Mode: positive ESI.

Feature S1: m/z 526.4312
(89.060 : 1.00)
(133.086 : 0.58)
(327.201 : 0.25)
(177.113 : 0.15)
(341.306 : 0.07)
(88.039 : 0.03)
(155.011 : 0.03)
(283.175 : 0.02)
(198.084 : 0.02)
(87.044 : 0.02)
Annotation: Ion C27H60NO8+, likely [M+NH4]+ of C27H56O8; structure open. Likely class: Organooxygen compounds. (p = 0.98). tR 7.1 min.
Ranked candidates for C27H56O8 [M+NH4]+: CCCCCCCCCCCCCOCCOCCOCCOCCOCCOCCOCCO 0.19; CCCCCCCCCCCC(C)OCCOCCOCCOCCOCCOCCOCCO (in silico) 0.10; none of these 0.71

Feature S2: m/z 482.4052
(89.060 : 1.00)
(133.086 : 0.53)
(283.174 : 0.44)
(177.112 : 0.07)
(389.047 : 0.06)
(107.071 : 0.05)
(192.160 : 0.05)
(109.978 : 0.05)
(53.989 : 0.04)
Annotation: Peaks explained: 283.174 C12H27O7+, 107.071 C4H11O3+. Ion C25H56NO7+, likely [M+NH4]+ of C25H52O7; structure open. (p = 0.92). tR 7.2 min.
Ranked candidates for C25H52O7 [M+NH4]+: CCCCCCCCCCCCCOCCOCCOCCOCCOCCOCCO 0.28; CCCCCCCCCCCC(C)OCCOCCOCCOCCOCCOCCO (in silico) 0.06; none of these 0.66

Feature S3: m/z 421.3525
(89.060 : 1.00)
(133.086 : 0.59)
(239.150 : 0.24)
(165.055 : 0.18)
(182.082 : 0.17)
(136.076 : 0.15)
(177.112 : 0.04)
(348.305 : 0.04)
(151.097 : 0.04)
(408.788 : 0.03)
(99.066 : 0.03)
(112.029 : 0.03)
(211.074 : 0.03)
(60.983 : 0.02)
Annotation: Ion C23H49O6+, likely [M+H]+ of C23H48O6; structure open. Likely class: Organooxygen compounds. (p = 0.96). tR 7.2 min.
Ranked candidates for C23H48O6 [M+H]+: 2-[2-[2-[2-(2-tridecoxyethoxy)ethoxy]ethoxy]ethoxy]ethanol, CCCCCCCCCCCCCOCCOCCOCCOCCOCCO 0.16; CCCCCCCCCCCC(C)OCCOCCOCCOCCOCCO (in silico) 0.08; none of these 0.76

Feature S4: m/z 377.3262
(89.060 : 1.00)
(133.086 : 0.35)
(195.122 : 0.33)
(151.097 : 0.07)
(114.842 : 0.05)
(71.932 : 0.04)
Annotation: Ion C21H45O5+, likely [M+H]+ of C21H44O5; structure open. (p = 0.97). tR 7.2 min.
Ranked candidates for C21H44O5 [M+H]+: 2-[2-[2-(2-tridecoxyethoxy)ethoxy]ethoxy]ethanol, CCCCCCCCCCCCCOCCOCCOCCOCCO 0.46; 2-[2-[2-[2-(11-methyldodecoxy)ethoxy]ethoxy]ethoxy]ethanol, CC(C)CCCCCCCCCCOCCOCCOCCOCCO 0.03; none of these 0.51

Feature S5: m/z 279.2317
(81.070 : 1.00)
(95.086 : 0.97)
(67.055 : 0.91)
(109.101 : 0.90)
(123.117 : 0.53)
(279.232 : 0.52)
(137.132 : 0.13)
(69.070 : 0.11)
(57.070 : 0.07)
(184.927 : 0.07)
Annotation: Fragment formulas: 109.101 C8H13+, 95.086 C7H11+, 81.070 C6H9+, 67.055 C5H7+. The ion is C18H31O2+. Likely class: Fatty Acyls. (p = 1.00). tR 7.3 min.

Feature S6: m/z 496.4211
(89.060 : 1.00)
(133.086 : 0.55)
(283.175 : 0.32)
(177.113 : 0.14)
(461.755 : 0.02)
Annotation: Ion C26H58NO7+, likely [M+NH4]+ of C26H54O7; structure open. (p = 0.91). tR 7.5 min.
Ranked candidates for C26H54O7 [M+NH4]+: 3,6,9,12,15,18-Hexaoxadotriacontan-1-ol, CCCCCCCCCCCCCCOCCOCCOCCOCCOCCOCCO 0.30; CCCCCCCCCCCCC(C)OCCOCCOCCOCCOCCOCCO (in silico) 0.07; none of these 0.63

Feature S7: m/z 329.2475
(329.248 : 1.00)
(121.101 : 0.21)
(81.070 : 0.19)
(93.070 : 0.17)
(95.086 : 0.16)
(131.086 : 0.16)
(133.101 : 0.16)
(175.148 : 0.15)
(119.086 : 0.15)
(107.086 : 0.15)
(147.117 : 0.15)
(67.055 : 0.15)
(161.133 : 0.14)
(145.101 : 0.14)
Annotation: The ion is C22H33O2+. Likely class: Fatty Acyls. (p = 1.00). tR 7.5 min.

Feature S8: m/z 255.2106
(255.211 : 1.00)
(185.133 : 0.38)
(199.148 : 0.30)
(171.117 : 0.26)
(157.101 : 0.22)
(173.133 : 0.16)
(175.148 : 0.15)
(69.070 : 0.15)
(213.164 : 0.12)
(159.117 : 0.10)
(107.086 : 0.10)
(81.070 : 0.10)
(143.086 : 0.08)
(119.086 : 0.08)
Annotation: The ion is C19H27+. (p = 0.99). tR 7.6 min.

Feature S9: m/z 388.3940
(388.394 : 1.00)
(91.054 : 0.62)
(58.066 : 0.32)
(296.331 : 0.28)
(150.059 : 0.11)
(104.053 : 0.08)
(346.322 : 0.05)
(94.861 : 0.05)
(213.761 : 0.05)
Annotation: Assigned ions: 296.331 C20H42N+, 91.054 C7H7+, 58.066 C3H8N+. [M]+ of C27H50N: N-Benzyldimethylstearyl ammonium, CCCCCCCCCCCCCCCCCC[N+](C)(C)Cc1ccccc1, or an isomer much like it. (p = 0.90). tR 7.6 min.
Ranked candidates for C27H50N [M]+: N-Benzyldimethylstearyl ammonium, CCCCCCCCCCCCCCCCCC[N+](C)(C)Cc1ccccc1 0.90; none of these 0.10

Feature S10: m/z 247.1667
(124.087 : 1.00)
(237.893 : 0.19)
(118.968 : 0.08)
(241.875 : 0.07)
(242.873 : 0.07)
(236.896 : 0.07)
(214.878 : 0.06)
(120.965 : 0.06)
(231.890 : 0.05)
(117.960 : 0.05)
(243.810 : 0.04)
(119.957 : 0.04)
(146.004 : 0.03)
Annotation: The ion is C12H19N6+. (p = 0.97). tR 8.5 min.

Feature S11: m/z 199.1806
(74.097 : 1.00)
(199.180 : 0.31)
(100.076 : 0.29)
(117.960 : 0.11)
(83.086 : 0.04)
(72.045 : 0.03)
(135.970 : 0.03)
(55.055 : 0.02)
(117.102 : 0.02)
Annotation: Assigned ions: 100.076 C5H10NO+, 74.097 C4H12N+. Ion C11H23N2O+, likely [M+H]+ of C11H22N2O; structure open. (p = 0.95). tR 8.5 min.
Ranked candidates for C11H22N2O [M+H]+: 3-cyclohexyl-1,1-diethylurea, CCN(CC)C(=O)NC1CCCCC1 0.20; none of these 0.80

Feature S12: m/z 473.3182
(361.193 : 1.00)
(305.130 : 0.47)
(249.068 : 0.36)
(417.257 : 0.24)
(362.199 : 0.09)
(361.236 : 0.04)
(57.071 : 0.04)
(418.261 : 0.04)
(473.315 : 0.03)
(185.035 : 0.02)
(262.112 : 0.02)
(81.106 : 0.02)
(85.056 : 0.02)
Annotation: Ion C29H46O3P+, likely [M+H]+ of C29H45O3P; structure open. (p = 0.93). tR 8.8 min.
Ranked candidates for C29H45O3P [M+H]+: CC(C)(C)c1ccc(OP(C)(=O)Oc2ccc(C(C)(C)C)cc2C(C)(C)C)c(C(C)(C)C)c1 0.25; bis(2,4-ditert-butylphenyl) methyl phosphite, COP(Oc1ccc(C(C)(C)C)cc1C(C)(C)C)Oc1ccc(C(C)(C)C)cc1C(C)(C)C 0.14; Cc1cc(C(C)(C)C)c(OP(O)Oc2ccc(C(C)(C)C)cc2C(C)(C)C)c(C(C)(C)C)c1 0.11; none of these 0.50

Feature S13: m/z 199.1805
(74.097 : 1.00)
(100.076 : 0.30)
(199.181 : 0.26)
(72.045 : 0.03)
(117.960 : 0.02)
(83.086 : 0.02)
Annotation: Ion C11H23N2O+, likely [M+H]+ of C11H22N2O; structure open. Likely class: Organic carbonic acids and derivatives. (p = 0.96). tR 9.0 min.
Ranked candidates for C11H22N2O [M+H]+: 3-cyclohexyl-1,1-diethylurea, CCN(CC)C(=O)NC1CCCCC1 0.20; none of these 0.80

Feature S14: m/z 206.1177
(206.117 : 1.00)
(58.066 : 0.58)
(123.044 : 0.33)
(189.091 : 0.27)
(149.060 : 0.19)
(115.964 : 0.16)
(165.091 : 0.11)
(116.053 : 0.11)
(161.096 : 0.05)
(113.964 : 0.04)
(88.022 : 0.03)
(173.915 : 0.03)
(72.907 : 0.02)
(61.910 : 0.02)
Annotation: Fragment formulas: 189.091 C12H13O2+, 165.091 C10H13O2+, 161.096 C11H13O+, 149.060 C9H9O2+, 123.044 C7H7O2+, 58.066 C3H8N+. The ion is C12H16NO2+. (p = 0.98). tR 11.7 min.

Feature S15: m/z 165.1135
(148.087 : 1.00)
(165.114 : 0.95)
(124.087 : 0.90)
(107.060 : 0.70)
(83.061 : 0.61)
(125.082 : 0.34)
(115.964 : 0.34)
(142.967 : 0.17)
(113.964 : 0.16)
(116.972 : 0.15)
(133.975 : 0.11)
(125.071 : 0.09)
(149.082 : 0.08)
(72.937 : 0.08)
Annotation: Peaks explained: 148.087 C8H10N3+, 124.087 C6H10N3+, 107.060 C6H7N2+. The ion is C8H13N4+. (p = 1.00). tR 11.8 min.

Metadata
Source: Mus musculus
Acquired on: Q Exactive
Study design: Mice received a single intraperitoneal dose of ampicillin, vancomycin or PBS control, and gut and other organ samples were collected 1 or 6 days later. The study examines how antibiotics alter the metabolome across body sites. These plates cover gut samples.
Extract: methanol-water (1:1)
Method: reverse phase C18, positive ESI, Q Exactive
Dataset: ABX 3D Mouse Plates 1-16
Tags: 3DMouse
